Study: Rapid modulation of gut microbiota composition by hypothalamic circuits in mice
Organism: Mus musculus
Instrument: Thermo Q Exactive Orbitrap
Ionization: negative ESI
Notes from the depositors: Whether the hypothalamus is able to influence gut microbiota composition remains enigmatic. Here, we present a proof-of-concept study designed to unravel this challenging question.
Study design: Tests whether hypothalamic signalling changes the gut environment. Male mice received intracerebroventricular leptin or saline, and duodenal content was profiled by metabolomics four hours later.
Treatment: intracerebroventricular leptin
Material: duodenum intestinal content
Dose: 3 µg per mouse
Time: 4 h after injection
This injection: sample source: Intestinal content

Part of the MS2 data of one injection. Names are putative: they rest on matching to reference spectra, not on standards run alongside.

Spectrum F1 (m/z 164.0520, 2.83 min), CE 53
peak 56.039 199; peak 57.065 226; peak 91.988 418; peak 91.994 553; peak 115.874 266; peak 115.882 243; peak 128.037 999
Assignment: Unknown.

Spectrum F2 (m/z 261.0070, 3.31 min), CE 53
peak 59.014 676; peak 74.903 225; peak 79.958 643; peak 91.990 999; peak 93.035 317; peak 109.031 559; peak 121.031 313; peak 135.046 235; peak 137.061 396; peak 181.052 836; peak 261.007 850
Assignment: Ion C9H9O7S-, likely [M-H]- of C9H10O7S; structure open. (p = 0.98).
Peak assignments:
- 59.014 C2H3O2-
- 93.035 C6H5O-
- 135.046 C8H7O2-
- 137.061 C8H9O2-
- 261.007 C9H9O7S- precursor

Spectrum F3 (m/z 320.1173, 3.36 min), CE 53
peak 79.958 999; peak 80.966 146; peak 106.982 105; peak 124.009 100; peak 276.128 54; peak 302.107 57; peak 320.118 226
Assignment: Level 4: C13H23NO6S | [M-H]-.
Peak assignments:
- 80.966 HO3S-
- 276.128 C12H22NO4S- loss of CO2
- 302.107 C13H20NO5S- loss of H2O
- 320.118 C13H22NO6S- precursor

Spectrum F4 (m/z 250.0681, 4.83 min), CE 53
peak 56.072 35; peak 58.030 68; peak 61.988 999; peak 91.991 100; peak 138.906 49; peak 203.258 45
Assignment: Formula only (level 4): ion C7H12N3O7-; adduct uncertain.
Peak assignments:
- 58.030 C2H4NO-

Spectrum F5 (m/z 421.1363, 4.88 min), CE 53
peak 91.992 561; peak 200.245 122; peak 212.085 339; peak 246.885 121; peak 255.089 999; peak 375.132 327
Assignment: The ion is C18H21N4O8-. Likely class: Pteridines and derivatives. (p = 0.99).
Peak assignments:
- 212.085 C14H12O2-•
- 255.089 C13H11N4O2-
- 375.132 C17H19N4O6- loss of CH2O2

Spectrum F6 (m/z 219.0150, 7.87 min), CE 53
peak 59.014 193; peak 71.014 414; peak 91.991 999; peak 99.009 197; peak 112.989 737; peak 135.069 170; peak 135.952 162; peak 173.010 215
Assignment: The ion is C7H7O8-. (p = 0.91).
Peak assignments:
- 59.014 C2H3O2-
- 71.014 C3H3O2-
- 99.009 C4H3O3-
- 173.010 C6H5O6- loss of CH2O2

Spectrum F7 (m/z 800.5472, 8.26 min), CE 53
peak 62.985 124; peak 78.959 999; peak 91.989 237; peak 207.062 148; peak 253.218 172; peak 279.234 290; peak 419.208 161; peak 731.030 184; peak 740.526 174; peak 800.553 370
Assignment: Level 3: PC 16:1_18:2 | C42H78NO8P | [M+HCOO]-. Double-bond positions are not determined.
Peak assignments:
- 78.959 O3P-
- 253.218 C16H29O2-
- 279.234 C18H31O2-
- 419.208 C23H31O7-
- 740.526 C41H75NO8P- loss of C2H4O2
- 800.553 C43H79NO10P- precursor

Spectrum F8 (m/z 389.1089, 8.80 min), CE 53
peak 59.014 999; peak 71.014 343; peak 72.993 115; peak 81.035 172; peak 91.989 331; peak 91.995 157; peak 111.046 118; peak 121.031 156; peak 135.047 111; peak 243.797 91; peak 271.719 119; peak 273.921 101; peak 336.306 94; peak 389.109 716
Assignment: Ion C16H21O11-, likely [M-H]- of C16H22O11; structure open. (p = 0.93).
Candidates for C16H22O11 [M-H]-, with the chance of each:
- 0.10 Deacetylasperulosidic acid, O=C(O)C1=COC(OC2OC(CO)C(O)C(O)C2O)C2C(CO)=CC(O)C12
- 0.90 something else
Peak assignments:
- 59.014 C2H3O2-
- 71.014 C3H3O2-
- 72.993 C2HO3-
- 81.035 C5H5O-
- 389.109 C16H21O11- precursor

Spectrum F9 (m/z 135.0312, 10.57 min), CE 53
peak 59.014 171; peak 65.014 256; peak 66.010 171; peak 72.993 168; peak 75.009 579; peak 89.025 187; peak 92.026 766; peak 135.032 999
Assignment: The ion is C5H3N4O-. (p = 1.00).
Peak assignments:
- 65.014 C3HN2- loss of C2H2N2O
- 92.026 C4H2N3- loss of HNCO
- 135.032 C5H3N4O- precursor

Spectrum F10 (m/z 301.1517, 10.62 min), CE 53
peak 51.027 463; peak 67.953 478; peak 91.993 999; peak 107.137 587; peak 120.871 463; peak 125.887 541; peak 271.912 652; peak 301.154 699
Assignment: Unassigned.

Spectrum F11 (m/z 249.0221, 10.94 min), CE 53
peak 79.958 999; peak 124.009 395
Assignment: The ion is C4H13N2O6S2-. (p = 0.95)

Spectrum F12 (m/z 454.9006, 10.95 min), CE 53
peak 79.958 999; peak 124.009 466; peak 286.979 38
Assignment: Unassigned.

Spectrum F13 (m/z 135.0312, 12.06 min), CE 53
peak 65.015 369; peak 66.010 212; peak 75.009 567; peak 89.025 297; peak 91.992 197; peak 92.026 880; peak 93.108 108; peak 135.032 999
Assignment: The ion is C5H3N4O-. (p = 1.00).
Peak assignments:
- 65.015 C3HN2- loss of C2H2N2O
- 92.026 C4H2N3- loss of HNCO
- 135.032 C5H3N4O- precursor

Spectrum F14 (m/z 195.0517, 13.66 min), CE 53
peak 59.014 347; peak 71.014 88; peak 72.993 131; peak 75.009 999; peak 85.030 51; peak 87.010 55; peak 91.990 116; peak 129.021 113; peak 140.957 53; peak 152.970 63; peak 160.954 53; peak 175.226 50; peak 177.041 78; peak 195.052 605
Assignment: [M-H]- of C6H12O7. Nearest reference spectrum Gluconic acid, O=C(O)C(O)C(O)C(O)C(O)CO; the fit is partial, so an isomer is as likely.
Peak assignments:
- 59.014 C2H3O2-
- 71.014 C3H3O2-
- 72.993 C2HO3-
- 75.009 C2H3O3-
- 85.030 C4H5O2-
- 87.010 C3H3O3-
- 195.052 C6H11O7- precursor

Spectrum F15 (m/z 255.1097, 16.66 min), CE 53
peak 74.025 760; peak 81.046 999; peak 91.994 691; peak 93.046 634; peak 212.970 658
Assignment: Ion C10H15N4O4-, likely [M-H]- of C10H16N4O4; structure open. Likely class: Carboxylic acids and derivatives. (p = 0.99).
Candidates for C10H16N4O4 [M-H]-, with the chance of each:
- 0.19 Histidylthreonine, CC(O)C(NC(=O)C(N)Cc1c[nH]cn1)C(=O)O
- 0.03 Thr-His, CC(O)C(N)C(=O)NC(Cc1cnc[nH]1)C(=O)O
- 0.78 something else
Peak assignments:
- 74.025 C2H4NO2-
- 81.046 C4H5N2-
- 93.046 C5H5N2-
